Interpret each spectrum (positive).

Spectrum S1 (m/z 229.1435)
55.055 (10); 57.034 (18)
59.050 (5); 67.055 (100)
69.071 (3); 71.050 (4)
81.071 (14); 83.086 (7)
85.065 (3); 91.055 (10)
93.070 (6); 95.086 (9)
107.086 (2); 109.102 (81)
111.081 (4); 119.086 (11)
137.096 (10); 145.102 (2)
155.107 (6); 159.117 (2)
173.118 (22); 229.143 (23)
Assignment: C12H21O4+; most likely C12H20O4 as [M+H]+. No structure assigned. CE 27.5.
Fragment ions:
- 229.143 C12H21O4+ (precursor)
- 173.118 C9H17O3+
- 155.107 C9H15O2+
- 137.096 C9H13O+
- 119.086 C9H11+
- 109.102 C8H13+
- 95.086 C7H11+
- 93.070 C7H9+
- 91.055 C7H7+
- 83.086 C6H11+
- 81.071 C6H9+
- 67.055 C5H7+
- 59.050 C3H7O+
- 57.034 C3H5O+
- 55.055 C4H7+

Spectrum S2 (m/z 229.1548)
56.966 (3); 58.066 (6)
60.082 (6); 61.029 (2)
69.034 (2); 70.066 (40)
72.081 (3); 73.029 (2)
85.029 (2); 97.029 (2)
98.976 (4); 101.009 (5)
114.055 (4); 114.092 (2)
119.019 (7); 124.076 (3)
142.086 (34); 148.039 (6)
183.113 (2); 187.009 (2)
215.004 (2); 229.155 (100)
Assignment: Ion formula C11H21N2O3+; adduct and structure open. Likely class: Carboxylic acids and derivatives. CE 27.5.
Fragment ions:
- 229.155 C11H21N2O3+ (precursor)
- 183.113 C9H15N2O2+
- 142.086 C7H12NO2+
- 124.076 C7H10NO+
- 114.092 C6H12NO+
- 114.055 C5H8NO2+
- 97.029 C5H5O2+
- 85.029 C4H5O2+
- 73.029 C3H5O2+
- 72.081 C4H10N+
- 70.066 C4H8N+
- 69.034 C4H5O+
- 61.029 C2H5O2+
- 60.082 C3H10N+
- 58.066 C3H8N+
Possible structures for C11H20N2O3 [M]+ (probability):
- Tmap, CC(C(=O)N1CCCC1C(=O)[O-])[N+](C)(C)C 0.30
- not listed 0.70

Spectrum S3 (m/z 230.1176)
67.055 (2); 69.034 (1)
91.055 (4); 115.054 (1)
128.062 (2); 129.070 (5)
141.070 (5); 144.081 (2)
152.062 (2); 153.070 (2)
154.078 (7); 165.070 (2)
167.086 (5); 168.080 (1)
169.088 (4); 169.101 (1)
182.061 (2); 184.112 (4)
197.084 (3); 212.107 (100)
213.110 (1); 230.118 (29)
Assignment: Ion formula C14H16NO2+; adduct and structure open. CE 27.5.
Fragment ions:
- 230.118 C14H16NO2+ (precursor)
- 212.107 C14H14NO+
- 184.112 C13H14N+
- 167.086 C13H11+
- 141.070 C11H9+
- 129.070 C10H9+
- 91.055 C7H7+

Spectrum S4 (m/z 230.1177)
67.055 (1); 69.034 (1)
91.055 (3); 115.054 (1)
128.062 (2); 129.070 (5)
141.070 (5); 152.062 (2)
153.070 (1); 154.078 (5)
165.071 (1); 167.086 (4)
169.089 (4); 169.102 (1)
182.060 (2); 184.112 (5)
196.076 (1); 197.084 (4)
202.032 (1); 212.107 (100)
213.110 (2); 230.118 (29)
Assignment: Ion formula C14H16NO2+; adduct and structure open. CE 27.5.
Fragment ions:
- 230.118 C14H16NO2+ (precursor)
- 212.107 C14H14NO+
- 184.112 C13H14N+
- 167.086 C13H11+
- 141.070 C11H9+
- 129.070 C10H9+

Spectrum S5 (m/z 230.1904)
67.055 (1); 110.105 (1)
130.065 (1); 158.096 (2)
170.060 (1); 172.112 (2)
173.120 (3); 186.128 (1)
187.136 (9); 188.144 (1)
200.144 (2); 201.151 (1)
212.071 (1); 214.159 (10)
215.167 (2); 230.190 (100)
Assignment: Ion formula C16H24N+; adduct and structure open. CE 27.5.
Fragment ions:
- 230.190 C16H24N+ (precursor)
- 214.159 C15H20N+
- 200.144 C14H18N+
- 188.144 C13H18N+
- 187.136 C13H17N+•
- 186.128 C13H16N+
- 173.120 C12H15N+•
- 172.112 C12H14N+
- 158.096 C11H12N+
- 130.065 C9H8N+
- 67.055 C5H7+

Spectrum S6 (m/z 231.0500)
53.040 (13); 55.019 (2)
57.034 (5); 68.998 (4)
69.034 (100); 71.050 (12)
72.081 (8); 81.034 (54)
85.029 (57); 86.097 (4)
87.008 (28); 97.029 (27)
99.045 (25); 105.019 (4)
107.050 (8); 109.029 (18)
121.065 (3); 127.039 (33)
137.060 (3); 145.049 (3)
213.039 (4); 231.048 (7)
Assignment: Ion formula C9H11O7+; adduct and structure open. CE 27.5.
Fragment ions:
- 231.048 C9H11O7+ (precursor)
- 127.039 C6H7O3+
- 109.029 C6H5O2+
- 107.050 C7H7O+
- 99.045 C5H7O2+
- 97.029 C5H5O2+
- 87.008 C3H3O3+
- 85.029 C4H5O2+
- 81.034 C5H5O+
- 71.050 C4H7O+
- 69.034 C4H5O+
- 57.034 C3H5O+
- 53.040 C4H5+
Possible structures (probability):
- O=C(O)CC(=O)OCC1OC(O)C(O)C(O)C1O as [M+H-2H2O]+ 0.44
- O=C1CC(=O)OC2C(O)C(O)OC(CO1)C2O as [M+H-H2O]+ 0.05
- not listed 0.51

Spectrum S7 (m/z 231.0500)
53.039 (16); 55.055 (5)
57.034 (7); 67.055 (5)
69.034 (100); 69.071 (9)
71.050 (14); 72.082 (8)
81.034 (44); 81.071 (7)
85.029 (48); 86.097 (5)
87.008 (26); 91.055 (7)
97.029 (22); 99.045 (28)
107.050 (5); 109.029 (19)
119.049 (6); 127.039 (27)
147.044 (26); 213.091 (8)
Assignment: Ion formula C9H11O7+; adduct and structure open. CE 27.5.
Fragment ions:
- 127.039 C6H7O3+
- 119.049 C8H7O+
- 109.029 C6H5O2+
- 107.050 C7H7O+
- 99.045 C5H7O2+
- 97.029 C5H5O2+
- 91.055 C7H7+
- 87.008 C3H3O3+
- 85.029 C4H5O2+
- 81.071 C6H9+
- 81.034 C5H5O+
- 71.050 C4H7O+
- 69.071 C5H9+
- 69.034 C4H5O+
- 67.055 C5H7+
- 57.034 C3H5O+
- 55.055 C4H7+
- 53.039 C4H5+
Possible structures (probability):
- O=C(O)CC(=O)OCC1OC(O)C(O)C(O)C1O as [M+H-2H2O]+ 0.44
- O=C1CC(=O)OC2C(O)C(O)OC(CO1)C2O as [M+H-H2O]+ 0.05
- not listed 0.51

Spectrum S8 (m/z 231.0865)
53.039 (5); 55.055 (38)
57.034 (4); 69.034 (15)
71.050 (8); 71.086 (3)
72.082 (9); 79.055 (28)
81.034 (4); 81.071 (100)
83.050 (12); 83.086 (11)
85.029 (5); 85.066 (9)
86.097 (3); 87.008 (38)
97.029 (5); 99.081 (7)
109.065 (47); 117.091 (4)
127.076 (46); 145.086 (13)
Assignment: Ion formula C10H15O6+; adduct and structure open. CE 27.5.
Fragment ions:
- 145.086 C7H13O3+
- 127.076 C7H11O2+
- 109.065 C7H9O+
- 99.081 C6H11O+
- 97.029 C5H5O2+
- 87.008 C3H3O3+
- 85.066 C5H9O+
- 85.029 C4H5O2+
- 83.086 C6H11+
- 83.050 C5H7O+
- 81.071 C6H9+
- 81.034 C5H5O+
- 79.055 C6H7+
- 71.050 C4H7O+
- 69.034 C4H5O+
- 55.055 C4H7+
- 53.039 C4H5+

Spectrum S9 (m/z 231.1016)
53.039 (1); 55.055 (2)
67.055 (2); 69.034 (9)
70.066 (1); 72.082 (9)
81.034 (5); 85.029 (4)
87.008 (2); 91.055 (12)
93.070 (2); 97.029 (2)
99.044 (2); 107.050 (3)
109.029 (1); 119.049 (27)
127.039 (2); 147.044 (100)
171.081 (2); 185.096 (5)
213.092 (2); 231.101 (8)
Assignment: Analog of 4-hydroxy-6-(4-hydroxyphenyl)hexa-3,5-dien-2-one (CC(=O)C=C(O)C=Cc1ccc(O)cc1); mass difference +26.0157, +C2H2. 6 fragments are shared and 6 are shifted. So [M+H]+ of C14H14O3. The formula is firmer than the structure. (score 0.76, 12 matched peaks). CE 27.5.
Fragment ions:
- 231.101 C14H15O3+ (precursor)
- 213.092 C14H13O2+
- 185.096 C13H13O+
- 171.081 C12H11O+
- 147.044 C9H7O2+
- 119.049 C8H7O+
- 107.050 C7H7O+
- 91.055 C7H7+
- 85.029 C4H5O2+

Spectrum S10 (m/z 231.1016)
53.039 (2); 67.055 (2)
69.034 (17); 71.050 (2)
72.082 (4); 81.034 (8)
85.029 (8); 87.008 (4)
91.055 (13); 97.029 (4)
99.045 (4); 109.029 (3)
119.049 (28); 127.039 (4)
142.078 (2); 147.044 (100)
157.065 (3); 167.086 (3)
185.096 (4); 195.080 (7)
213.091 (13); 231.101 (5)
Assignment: Ion formula C14H15O3+; adduct and structure open. Likely class: Cinnamic acids and derivatives. CE 27.5.
Fragment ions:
- 231.101 C14H15O3+ (precursor)
- 213.091 C14H13O2+
- 195.080 C14H11O+
- 185.096 C13H13O+
- 147.044 C9H7O2+
- 127.039 C6H7O3+
- 119.049 C8H7O+
- 99.045 C5H7O2+
- 91.055 C7H7+
- 87.008 C3H3O3+
- 85.029 C4H5O2+
- 81.034 C5H5O+
- 69.034 C4H5O+

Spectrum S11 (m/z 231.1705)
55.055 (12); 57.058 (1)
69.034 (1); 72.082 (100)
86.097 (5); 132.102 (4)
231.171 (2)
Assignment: C11H23N2O3+; most likely C11H22N2O3 as [M+H]+. No structure assigned. Likely class: Carboxylic acids and derivatives. CE 27.5.
Fragment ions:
- 231.171 C11H23N2O3+ (precursor)
- 86.097 C5H12N+
- 72.082 C4H10N+
- 55.055 C4H7+
Possible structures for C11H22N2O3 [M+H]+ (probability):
- Valylleucine, CC(C)CC(NC(=O)C(N)C(C)C)C(=O)O 0.08
- ValylIsoleucine, CCC(C)C(NC(=O)C(N)C(C)C)C(=O)O 0.05
- not listed 0.87

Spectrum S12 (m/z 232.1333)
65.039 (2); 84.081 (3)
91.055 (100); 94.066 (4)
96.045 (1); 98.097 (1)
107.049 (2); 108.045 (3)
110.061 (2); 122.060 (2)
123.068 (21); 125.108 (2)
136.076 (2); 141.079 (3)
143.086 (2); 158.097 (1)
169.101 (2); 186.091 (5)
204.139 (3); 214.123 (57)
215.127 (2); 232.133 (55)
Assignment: C14H18NO2+; most likely C14H17NO2 as [M+H]+. No structure assigned. CE 27.5.
Fragment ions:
- 232.133 C14H18NO2+ (precursor)
- 214.123 C14H16NO+
- 186.091 C12H12NO+
- 123.068 C7H9NO+•
- 94.066 C6H8N+
- 91.055 C7H7+

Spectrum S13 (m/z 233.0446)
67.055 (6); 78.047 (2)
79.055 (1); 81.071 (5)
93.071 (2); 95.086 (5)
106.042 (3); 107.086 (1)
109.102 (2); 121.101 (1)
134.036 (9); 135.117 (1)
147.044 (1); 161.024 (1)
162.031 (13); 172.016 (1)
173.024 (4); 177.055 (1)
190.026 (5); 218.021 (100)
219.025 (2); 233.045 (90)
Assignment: C12H9O5+; most likely C12H8O5 as [M+H]+. No structure assigned. CE 27.5.
Fragment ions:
- 233.045 C12H9O5+ (precursor)
- 218.021 C11H6O5+•
- 162.031 C9H6O3+•
Possible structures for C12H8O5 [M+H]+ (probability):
- 8-Hydroxybergapten, COc1c2ccoc2c(O)c2oc(=O)ccc12 0.06
- 5-Hydroxyxanthotoxin, COc1c2occc2c(O)c2ccc(=O)oc12 0.06
- 6-hydroxy-5-methoxyfuro[2,3-h]chromen-2-one, COc1c(O)c2occc2c2oc(=O)ccc12 (in silico) 0.03
- not listed 0.85

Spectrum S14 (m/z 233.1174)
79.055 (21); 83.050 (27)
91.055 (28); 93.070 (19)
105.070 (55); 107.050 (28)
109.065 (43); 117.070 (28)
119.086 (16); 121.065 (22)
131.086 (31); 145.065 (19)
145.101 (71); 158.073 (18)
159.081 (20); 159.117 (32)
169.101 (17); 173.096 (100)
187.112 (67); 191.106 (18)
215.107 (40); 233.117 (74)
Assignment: Level 3: related to the [M+H]+ ion of Leucodin, CC1=C2C(=O)CC(C)=C2C2OC(=O)C(C)C2CC1, with -CH2 (-14.0157 Da). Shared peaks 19, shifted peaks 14. Ion C14H17O3+, neutral C14H16O3. Likely change: one CH2 fewer (demethylated form or lower homolog). Treat the relationship as a lead only. CE 27.5.
Fragment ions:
- 233.117 C14H17O3+ (precursor)
- 215.107 C14H15O2+
- 187.112 C13H15O+
- 173.096 C12H13O+
- 169.101 C13H13+
- 159.117 C12H15+
- 159.081 C11H11O+
- 158.073 C11H10O+•
- 145.101 C11H13+
- 145.065 C10H9O+
- 131.086 C10H11+
- 121.065 C8H9O+
- 119.086 C9H11+
- 117.070 C9H9+
- 109.065 C7H9O+
- 107.050 C7H7O+
- 105.070 C8H9+
- 93.070 C7H9+
- 91.055 C7H7+
- 83.050 C5H7O+
- 79.055 C6H7+

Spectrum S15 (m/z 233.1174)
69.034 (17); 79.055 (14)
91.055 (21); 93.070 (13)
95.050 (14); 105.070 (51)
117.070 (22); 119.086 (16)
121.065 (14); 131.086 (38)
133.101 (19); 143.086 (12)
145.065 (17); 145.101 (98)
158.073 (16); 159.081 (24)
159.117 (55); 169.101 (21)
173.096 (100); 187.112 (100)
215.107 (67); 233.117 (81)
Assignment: Ion formula C14H17O3+; adduct and structure open. CE 27.5.
Fragment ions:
- 233.117 C14H17O3+ (precursor)
- 215.107 C14H15O2+
- 187.112 C13H15O+
- 173.096 C12H13O+
- 169.101 C13H13+
- 159.117 C12H15+
- 159.081 C11H11O+
- 158.073 C11H10O+•
- 145.101 C11H13+
- 145.065 C10H9O+
- 143.086 C11H11+
- 133.101 C10H13+
- 131.086 C10H11+
- 121.065 C8H9O+
- 119.086 C9H11+
- 117.070 C9H9+
- 105.070 C8H9+
- 95.050 C6H7O+
- 93.070 C7H9+
- 91.055 C7H7+
- 79.055 C6H7+
- 69.034 C4H5O+

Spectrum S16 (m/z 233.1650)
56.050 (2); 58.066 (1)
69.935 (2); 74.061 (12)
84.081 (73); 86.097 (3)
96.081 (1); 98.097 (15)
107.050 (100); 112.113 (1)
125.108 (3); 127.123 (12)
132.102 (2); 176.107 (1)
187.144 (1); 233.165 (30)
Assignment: C14H21N2O+; most likely C14H20N2O as [M+H]+. No structure assigned. CE 27.5.
Fragment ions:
- 233.165 C14H21N2O+ (precursor)
- 127.123 C7H15N2+
- 107.050 C7H7O+
- 98.097 C6H12N+
- 84.081 C5H10N+
- 74.061 C3H8NO+

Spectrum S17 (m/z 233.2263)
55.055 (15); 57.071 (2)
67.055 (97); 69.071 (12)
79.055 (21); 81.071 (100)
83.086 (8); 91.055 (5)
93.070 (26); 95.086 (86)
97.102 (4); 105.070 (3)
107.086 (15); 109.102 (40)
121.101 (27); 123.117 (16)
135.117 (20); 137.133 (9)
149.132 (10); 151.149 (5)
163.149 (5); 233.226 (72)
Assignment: Ion formula C17H29+; adduct and structure open. CE 27.5.
Fragment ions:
- 233.226 C17H29+ (precursor)
- 163.149 C12H19+
- 151.149 C11H19+
- 149.132 C11H17+
- 137.133 C10H17+
- 135.117 C10H15+
- 123.117 C9H15+
- 121.101 C9H13+
- 109.102 C8H13+
- 107.086 C8H11+
- 97.102 C7H13+
- 95.086 C7H11+
- 93.070 C7H9+
- 91.055 C7H7+
- 83.086 C6H11+
- 81.071 C6H9+
- 79.055 C6H7+
- 69.071 C5H9+
- 67.055 C5H7+
- 55.055 C4H7+
Possible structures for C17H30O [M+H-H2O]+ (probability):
- heptadeca-7,9,12-trien-6-ol, CCCCC=CCC=CC=CC(O)CCCCC 0.11
- C=CCCCCCC(O)C=CC=CCCCCC (in silico) 0.04
- not listed 0.85

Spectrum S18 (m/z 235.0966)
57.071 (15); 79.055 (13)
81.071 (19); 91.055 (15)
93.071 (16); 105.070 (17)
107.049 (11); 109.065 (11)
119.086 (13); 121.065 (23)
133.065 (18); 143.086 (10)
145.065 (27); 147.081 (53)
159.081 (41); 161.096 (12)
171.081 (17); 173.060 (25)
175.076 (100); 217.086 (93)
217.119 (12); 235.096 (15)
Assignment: Ion formula C13H15O4+; adduct and structure open. CE 27.5.
Fragment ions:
- 235.096 C13H15O4+ (precursor)
- 217.086 C13H13O3+
- 175.076 C11H11O2+
- 173.060 C11H9O2+
- 171.081 C12H11O+
- 161.096 C11H13O+
- 159.081 C11H11O+
- 147.081 C10H11O+
- 145.065 C10H9O+
- 143.086 C11H11+
- 133.065 C9H9O+
- 121.065 C8H9O+
- 119.086 C9H11+
- 109.065 C7H9O+
- 107.049 C7H7O+
- 105.070 C8H9+
- 93.071 C7H9+
- 91.055 C7H7+
- 81.071 C6H9+
- 79.055 C6H7+
- 57.071 C4H9+

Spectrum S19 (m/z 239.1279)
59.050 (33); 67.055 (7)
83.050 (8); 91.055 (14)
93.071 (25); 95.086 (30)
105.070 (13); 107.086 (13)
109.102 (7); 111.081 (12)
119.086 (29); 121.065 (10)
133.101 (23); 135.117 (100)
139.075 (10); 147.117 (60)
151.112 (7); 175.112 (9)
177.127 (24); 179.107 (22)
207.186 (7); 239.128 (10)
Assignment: C13H19O4+; most likely C13H18O4 as [M+H]+. No structure assigned. CE 27.5.
Fragment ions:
- 239.128 C13H19O4+ (precursor)
- 179.107 C11H15O2+
- 177.127 C12H17O+
- 175.112 C12H15O+
- 151.112 C10H15O+
- 147.117 C11H15+
- 139.075 C8H11O2+
- 135.117 C10H15+
- 133.101 C10H13+
- 121.065 C8H9O+
- 119.086 C9H11+
- 111.081 C7H11O+
- 109.102 C8H13+
- 107.086 C8H11+
- 105.070 C8H9+
- 95.086 C7H11+
- 93.071 C7H9+
- 91.055 C7H7+
- 83.050 C5H7O+
- 67.055 C5H7+
- 59.050 C3H7O+

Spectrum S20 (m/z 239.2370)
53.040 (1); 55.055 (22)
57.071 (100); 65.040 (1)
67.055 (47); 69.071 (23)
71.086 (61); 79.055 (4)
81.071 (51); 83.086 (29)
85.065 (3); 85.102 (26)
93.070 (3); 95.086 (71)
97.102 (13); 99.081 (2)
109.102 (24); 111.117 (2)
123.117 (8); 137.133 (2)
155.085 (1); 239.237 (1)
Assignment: Ion formula C16H31O+; adduct and structure open. Likely class: Fatty Acyls. CE 27.5.
Fragment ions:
- 239.237 C16H31O+ (precursor)
- 123.117 C9H15+
- 109.102 C8H13+
- 97.102 C7H13+
- 95.086 C7H11+
- 85.102 C6H13+
- 83.086 C6H11+
- 81.071 C6H9+
- 71.086 C5H11+
- 69.071 C5H9+
- 67.055 C5H7+
- 57.071 C4H9+
- 55.055 C4H7+

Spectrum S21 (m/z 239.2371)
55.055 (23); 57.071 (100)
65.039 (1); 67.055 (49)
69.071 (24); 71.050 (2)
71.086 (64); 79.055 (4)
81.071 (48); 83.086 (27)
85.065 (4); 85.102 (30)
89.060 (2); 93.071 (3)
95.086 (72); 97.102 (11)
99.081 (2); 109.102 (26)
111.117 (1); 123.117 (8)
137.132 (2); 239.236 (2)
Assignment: Ion formula C16H31O+; adduct and structure open. Likely class: Fatty Acyls. CE 27.5.
Fragment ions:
- 239.236 C16H31O+ (precursor)
- 123.117 C9H15+
- 109.102 C8H13+
- 97.102 C7H13+
- 95.086 C7H11+
- 85.102 C6H13+
- 85.065 C5H9O+
- 83.086 C6H11+
- 81.071 C6H9+
- 71.086 C5H11+
- 69.071 C5H9+
- 67.055 C5H7+
- 57.071 C4H9+
- 55.055 C4H7+

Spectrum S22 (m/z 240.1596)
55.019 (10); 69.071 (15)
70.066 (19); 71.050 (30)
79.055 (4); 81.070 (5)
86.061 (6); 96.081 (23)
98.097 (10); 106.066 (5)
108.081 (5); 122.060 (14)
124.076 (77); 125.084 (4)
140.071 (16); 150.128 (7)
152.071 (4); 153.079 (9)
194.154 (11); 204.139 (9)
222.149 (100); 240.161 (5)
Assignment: C13H22NO3+; most likely C13H21NO3 as [M+H]+. No structure assigned. CE 27.5.
Fragment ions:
- 240.161 C13H22NO3+ (precursor)
- 222.149 C13H20NO2+
- 204.139 C13H18NO+
- 194.154 C12H20NO+
- 152.071 C8H10NO2+
- 150.128 C10H16N+
- 140.071 C7H10NO2+
- 124.076 C7H10NO+
- 122.060 C7H8NO+
- 108.081 C7H10N+
- 106.066 C7H8N+
- 98.097 C6H12N+
- 96.081 C6H10N+
- 86.061 C4H8NO+
- 81.070 C6H9+
- 79.055 C6H7+
- 71.050 C4H7O+
- 70.066 C4H8N+
- 69.071 C5H9+
- 55.019 C3H3O+

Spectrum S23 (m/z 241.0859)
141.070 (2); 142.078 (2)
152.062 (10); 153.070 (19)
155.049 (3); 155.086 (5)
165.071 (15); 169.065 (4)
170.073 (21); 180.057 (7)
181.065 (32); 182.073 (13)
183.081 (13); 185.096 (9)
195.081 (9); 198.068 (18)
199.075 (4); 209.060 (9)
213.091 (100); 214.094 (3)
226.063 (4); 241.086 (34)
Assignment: Level 3: related to the [M+H-H2O]+ ion of Kawain, COC1=CC(=O)OC(C=Cc2ccccc2)C1, with +CO (+27.9949 Da). (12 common, 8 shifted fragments) That gives C15H13O3+. The scaffold is a hypothesis. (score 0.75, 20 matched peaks). CE 27.5.
Fragment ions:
- 241.086 C15H13O3+ (precursor)
- 213.091 C14H13O2+
- 209.060 C14H9O2+
- 199.075 C13H11O2+
- 198.068 C13H10O2+•
- 195.081 C14H11O+
- 185.096 C13H13O+
- 183.081 C13H11O+
- 182.073 C13H10O+•
- 181.065 C13H9O+
- 170.073 C12H10O+•
- 169.065 C12H9O+
- 165.071 C13H9+
- 155.086 C12H11+
- 153.070 C12H9+
- 141.070 C11H9+

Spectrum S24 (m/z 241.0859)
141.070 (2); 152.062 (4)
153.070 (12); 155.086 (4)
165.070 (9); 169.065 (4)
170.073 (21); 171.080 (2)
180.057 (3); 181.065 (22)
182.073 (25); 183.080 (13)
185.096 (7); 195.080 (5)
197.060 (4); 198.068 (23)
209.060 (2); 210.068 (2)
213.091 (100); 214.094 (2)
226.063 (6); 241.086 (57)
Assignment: Ion formula C15H13O3+; adduct and structure open. CE 27.5.
Fragment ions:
- 241.086 C15H13O3+ (precursor)
- 213.091 C14H13O2+
- 198.068 C13H10O2+•
- 197.060 C13H9O2+
- 195.080 C14H11O+
- 185.096 C13H13O+
- 183.080 C13H11O+
- 182.073 C13H10O+•
- 181.065 C13H9O+
- 170.073 C12H10O+•
- 169.065 C12H9O+
- 165.070 C13H9+
- 155.086 C12H11+
- 153.070 C12H9+

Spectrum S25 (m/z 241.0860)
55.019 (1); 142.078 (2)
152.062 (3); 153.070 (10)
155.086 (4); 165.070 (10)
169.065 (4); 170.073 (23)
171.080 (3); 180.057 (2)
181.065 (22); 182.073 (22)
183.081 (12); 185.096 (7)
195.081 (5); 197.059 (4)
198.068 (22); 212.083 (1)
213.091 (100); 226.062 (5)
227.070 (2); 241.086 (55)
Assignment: Ion formula C15H13O3+; adduct and structure open. CE 27.5.
Fragment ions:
- 241.086 C15H13O3+ (precursor)
- 213.091 C14H13O2+
- 198.068 C13H10O2+•
- 195.081 C14H11O+
- 185.096 C13H13O+
- 183.081 C13H11O+
- 182.073 C13H10O+•
- 181.065 C13H9O+
- 170.073 C12H10O+•
- 165.070 C13H9+
- 153.070 C12H9+

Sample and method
Study organism: Bletilla striata
MS platform: Q Exactive
Study: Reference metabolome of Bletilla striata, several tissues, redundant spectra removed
